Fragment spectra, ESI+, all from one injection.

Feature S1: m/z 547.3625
strong (>30%): 547.3646 [C32H51O7+ precursor]
weak (<5%): 133.0862 89.0599 85.1014 [C6H13+] 71.0857 [C5H11+] 59.0494 [C3H7O+] 57.0702 [C4H9+]
Annotation: Formula only (level 4): C32H50O7, [M+H]+. tR 20.8 min.

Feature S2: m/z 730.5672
strong (>30%): 103.0755 [C5H11O2+] 89.0599 [C4H9O2+] 85.1013 [C6H13+] 71.0857 [C5H11+] 59.0494 [C3H7O+] 57.0702 [C4H9+]
medium (5-30%): 147.1019 [C7H15O3+] 133.0862 [C6H13O3+] 131.1069 [C7H15O2+] 117.0911 [C6H13O2+] 101.0599 [C5H9O2+] 99.1170 [C7H15+] 97.1014 [C7H13+] 87.0807 [C5H11O+] 87.0442 [C4H7O2+] 83.0857 [C6H11+] 73.0649 [C4H9O+] 69.0701 [C5H9+]
Annotation: Likely formula C37H76O12 ([M+NH4]+, ion C37H80NO12+). Class: Organooxygen compounds. Confidence 0.97. tR 21.0 min.
Chance of each structure for C37H76O12 [M+NH4]+: CCCCCCCCCCCCOCC(C)OCC(C)OCC(C)OCCOCCOCCOCCOCCOCCOCCOCCO (in silico) (0.12) | CCCCCCCCCCCCCCCOCCOCCOCCOCCOCCOCCOCCOCCOCCOCCOCCO (0.06) | none of these (0.82)

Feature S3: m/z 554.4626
strong (>30%): 103.0755 [C5H11O2+] 89.0599 85.1013 [C6H13+] 71.0857 [C5H11+] 59.0494 [C3H7O+] 57.0702 [C4H9+]
medium (5-30%): 177.1127 133.0861 131.1066 [C7H15O2+] 117.0912 [C6H13O2+] 113.1325 [C8H17+] 99.1169 [C7H15+] 97.1014 [C7H13+] 87.0807 [C5H11O+] 87.0442 [C4H7O2+] 83.0856 [C6H11+] 73.0648 [C4H9O+] 69.0700 [C5H9+]
Annotation: Likely formula C29H60O8 ([M+NH4]+, ion C29H64NO8+). Class: Organooxygen compounds. Confidence 0.99. tR 21.2 min.
Chance of each structure for C29H60O8 [M+NH4]+: CCCCCCCCCCCCOCC(C)OCC(C)OCC(C)OCCOCCOCCOCCO (0.24) | CCCCCCCCCCCCCOCC(C)OCC(C)OCCOCCOCCOCCOCCO (0.08) | CCCCCCCCCCCCCCOCC(C)OCCOCCOCCOCCOCCOCCO (0.06) | CCCCCCCCCCCCCCCOCCOCCOCCOCCOCCOCCOCCO (0.06) | CCCCCCCCCCCOCC(C)OCC(C)OCC(C)OCC(C)OCCOCCOCCO (in silico) (0.04) | none of these (0.52)

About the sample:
MS platform: Q Exactive HF
Study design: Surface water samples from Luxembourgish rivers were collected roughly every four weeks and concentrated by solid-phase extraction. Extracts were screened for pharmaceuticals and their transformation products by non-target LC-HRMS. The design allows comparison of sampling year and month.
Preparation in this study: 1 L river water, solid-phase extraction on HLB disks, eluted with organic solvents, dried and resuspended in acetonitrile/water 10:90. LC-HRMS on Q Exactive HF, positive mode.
Setting: river, Luxembourg monitoring
Material: river surface water
Method: LC-HRMS Q Exactive HF, positive mode
Extract: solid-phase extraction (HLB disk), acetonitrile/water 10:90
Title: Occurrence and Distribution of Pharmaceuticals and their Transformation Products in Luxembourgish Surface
